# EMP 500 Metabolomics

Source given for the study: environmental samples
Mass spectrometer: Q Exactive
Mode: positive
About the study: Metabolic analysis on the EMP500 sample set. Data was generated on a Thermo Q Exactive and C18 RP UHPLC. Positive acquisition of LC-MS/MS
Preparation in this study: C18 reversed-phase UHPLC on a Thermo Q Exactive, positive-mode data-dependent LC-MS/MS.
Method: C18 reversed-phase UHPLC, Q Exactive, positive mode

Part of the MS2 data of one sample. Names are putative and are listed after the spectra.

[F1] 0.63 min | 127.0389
below 5%: 53.0390, 56.9652, 67.9351, 68.9523, 69.0338, 71.0494, 81.0699, 82.0369, 99.0441, 110.0316, 120.9807 | 5-25%: 102.9701, 127.0389 [C6H7O3+ (precursor)] | 25-60%: 81.0336 [C5H5O+ (CH2O2 lost)], 84.9597 | above 60% of base peak: 109.0283 [C6H5O2+ (H2O lost)]
[F2] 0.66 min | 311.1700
below 5%: 57.9307, 68.8946, 74.0965, 84.9598, 87.0441, 128.9636, 131.9742, 134.0883, 195.1234, 201.0207, 202.1034, 246.8529, 264.9157, 287.8417, 288.9274, 295.9879 | 5-25%: 113.9638, 141.9585, 159.9693, 177.1124 [C8H17O4+], 239.1499 [C10H23O6+ (C3H4O2 lost)], 283.1750 [C12H27O7+ (CO lost)] | 25-60%: 133.0858 | above 60% of base peak: 73.0287 [C3H5O2+], 89.0597 [C4H9O2+]
[F3] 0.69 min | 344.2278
below 5%: 62.9819, 73.0287, 88.0473, 90.9765, 98.9250, 107.0700, 157.0857, 163.0760, 204.8305, 221.1383, 239.1490, 263.1489, 283.1767, 316.8414, 328.2079 | 5-25%: 131.0705 [C6H11O3+], 175.0966 [C8H15O4+], 177.1124 [C8H17O4+ (*CCOCCOCCOCCO)] | 25-60%: 87.0441 [C4H7O2+], 327.2010 [C14H31O8+ (NH3 lost)] | above 60% of base peak: 89.0597 [C4H9O2+ (*CCOCCO)], 133.0860
[F4] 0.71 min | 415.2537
below 5%: 73.0653, 107.0703 [C4H11O3+], 117.9858, 131.0697 [C6H11O3+], 134.0027, 139.1137, 154.0864, 163.1700, 248.9005, 286.1627 | 5-25%: 73.0286, 87.0443 [C4H7O2+], 177.1121 [C8H17O4+], 371.2285 [C16H35O9+ (C2H4O lost)] | above 60% of base peak: 89.0597 [C4H9O2+], 133.0858
[F5] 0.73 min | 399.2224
below 5%: 57.0707, 71.0858 [C5H11+], 75.9571, 84.9603, 87.0440, 101.0600, 111.0442, 117.0551, 129.0545, 168.1873, 178.1149, 206.8709, 248.9001, 327.2013 | 5-25%: 177.1129 [C8H17O4+] | 25-60%: 133.0859 | above 60% of base peak: 73.0286 [C3H5O2+], 89.0597 [C4H9O2+]
[F6] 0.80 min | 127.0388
below 5%: 53.0390, 56.9652, 67.9351, 68.9523, 69.0337, 71.0494, 81.0699, 82.0369, 99.0441, 102.9702, 110.0316, 120.9807 | 5-25%: 84.9597, 127.0389 [C6H7O3+ (precursor)] | 25-60%: 81.0336 [C5H5O+ (CH2O2 lost)] | above 60% of base peak: 109.0284 [C6H5O2+ (H2O lost)]
[F7] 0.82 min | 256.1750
below 5%: 87.0440, 90.0629, 107.0702, 134.0892, 195.1226, 240.1520 | 5-25%: 151.0964 [C6H15O4+ (*OCCOCCOCCO)], 177.1120 [C8H17O4+ (*CCOCCOCCOCCO)] | 25-60%: 133.0858, 239.1487 [C10H23O6+ (NH3 lost)] | above 60% of base peak: 89.0597 [C4H9O2+ (*CCOCCO)]
[F8] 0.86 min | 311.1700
below 5%: 57.0702, 72.9374, 74.0966, 84.9597, 87.0439, 117.0545, 131.9744, 151.0965, 157.8495, 159.9809, 160.9701, 175.0338, 184.9329, 195.1219, 242.1891, 246.8534, 287.8407, 292.3112 | 5-25%: 113.9636, 141.9583, 159.9695, 177.1120 [C8H17O4+], 239.1489 [C10H23O6+ (C3H4O2 lost)], 283.1745 [C12H27O7+ (CO lost)] | 25-60%: 133.0859 | above 60% of base peak: 73.0286 [C3H5O2+], 89.0597 [C4H9O2+]
[F9] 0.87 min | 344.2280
below 5%: 73.0287, 79.0617, 88.0475, 91.0383, 95.0490, 107.0700, 139.8533, 151.0964, 157.0864, 239.1489, 263.1932, 280.8600, 283.1745, 326.2159, 344.2300 [C14H34NO8+ (precursor)] | 5-25%: 131.0702 [C6H11O3+], 177.1116 [C8H17O4+ (*CCOCCOCCOCCO)], 263.1483 [C12H23O6+ (C2H11NO2 lost)] | 25-60%: 133.0859, 175.0964 [C8H15O4+], 327.2009 [C14H31O8+ (NH3 lost)] | above 60% of base peak: 87.0441 [C4H7O2+], 89.0597 [C4H9O2+ (*CCOCCO)]
[F10] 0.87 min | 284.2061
below 5%: 73.0287, 87.0442, 90.0629, 107.0702, 134.0891, 195.1227 [C8H19O5+ (C4H11NO lost)], 284.2066 [C12H30NO6+ (precursor)] | 5-25%: 151.0964 [C6H15O4+], 177.1122, 240.1521 | above 60% of base peak: 89.0597 [C4H9O2+], 133.0859, 239.1488 [C10H23O6+ (C2H7N lost)]
[F11] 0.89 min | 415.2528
below 5%: 73.0653, 107.0704 [C4H11O3+], 131.0710 [C6H11O3+], 221.1416, 264.1801, 283.1746 [C12H27O7+], 371.2266 [C16H35O9+ (C2H4O lost)] | 5-25%: 73.0287, 87.0442 [C4H7O2+], 177.1119 [C8H17O4+] | 25-60%: 133.0859 | above 60% of base peak: 89.0597 [C4H9O2+]
[F12] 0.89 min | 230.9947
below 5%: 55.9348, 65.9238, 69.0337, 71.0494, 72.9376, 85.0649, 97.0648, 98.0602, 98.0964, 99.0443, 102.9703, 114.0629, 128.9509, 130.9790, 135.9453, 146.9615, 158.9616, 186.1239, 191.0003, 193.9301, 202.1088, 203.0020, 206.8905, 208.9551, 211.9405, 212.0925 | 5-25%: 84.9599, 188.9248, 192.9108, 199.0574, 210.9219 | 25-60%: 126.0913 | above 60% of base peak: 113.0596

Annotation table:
F1 (127.0389): Composition C6H7O3+; not identified further.
F2 (311.1700): C13H27O8+; most likely C13H26O8 as [M+H]+. No structure assigned. Likely class: Carboxylic acids and derivatives.
Possible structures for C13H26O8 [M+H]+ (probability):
O=COCCOCCOCCOCCOCCOCCO, p=0.57
O=C(O)CCOCCOCCOCCOCCOCCO, p=0.03
something else, p=0.40
F3 (344.2278): Best structure, with high confidence: heptaethylene glycol, OCCOCCOCCOCCOCCOCCOCCO (C14H30O8, [M+NH4]+). Likely class: Organooxygen compounds.
Possible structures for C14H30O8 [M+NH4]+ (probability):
heptaethylene glycol, OCCOCCOCCOCCOCCOCCOCCO, p=0.94
something else, p=0.06
F4 (415.2537): Tentative: Nonaethylene glycol (C18H38O10, [M+H]+), OCCOCCOCCOCCOCCOCCOCCOCCOCCO, or a close isomer. Class: Organic oxygen compounds / Organooxygen compounds.
F5 (399.2224): C17H35O10+; most likely C17H34O10 as [M+H]+. No structure assigned.
Possible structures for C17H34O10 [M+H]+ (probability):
O=COCCOCCOCCOCCOCCOCCOCCOCCO (in silico), p=0.17
O=C(O)CCOCCOCCOCCOCCOCCOCCOCCO, p=0.15
something else, p=0.68
F6 (127.0388): Composition C6H7O3+; not identified further.
F7 (256.1750): Best structure, with high confidence: pentaethylene glycol, OCCOCCOCCOCCOCCO (C10H22O6, [M+NH4]+). Likely class: Organooxygen compounds.
Possible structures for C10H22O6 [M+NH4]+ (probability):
pentaethylene glycol, OCCOCCOCCOCCOCCO, p=0.91
something else, p=0.09
F8 (311.1700): C13H27O8+; most likely C13H26O8 as [M+H]+. No structure assigned. Likely class: Carboxylic acids and derivatives.
Possible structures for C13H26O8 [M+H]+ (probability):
O=COCCOCCOCCOCCOCCOCCO, p=0.57
O=C(O)CCOCCOCCOCCOCCOCCO, p=0.03
something else, p=0.40
F9 (344.2280): Best structure, with high confidence: heptaethylene glycol, OCCOCCOCCOCCOCCOCCOCCO (C14H30O8, [M+NH4]+). Likely class: Organooxygen compounds.
Possible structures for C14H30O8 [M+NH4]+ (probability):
heptaethylene glycol, OCCOCCOCCOCCOCCOCCOCCO, p=0.92
something else, p=0.08
F10 (284.2061): C12H30NO6+; most likely C12H26O6 as [M+NH4]+. No structure assigned. Likely class: Organooxygen compounds.
Possible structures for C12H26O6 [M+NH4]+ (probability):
3,6,9,12,15-Pentaoxaheptadecan-1-ol, CCOCCOCCOCCOCCOCCO, p=0.54
something else, p=0.46
F11 (415.2528): C18H38O10, [M+H]+: Nonaethylene glycol or an isomer (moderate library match). C(COCCOCCOCCOCCO)OCCOCCOCCOCCO. Class: Organooxygen compounds.
F12 (230.9947): No annotation.
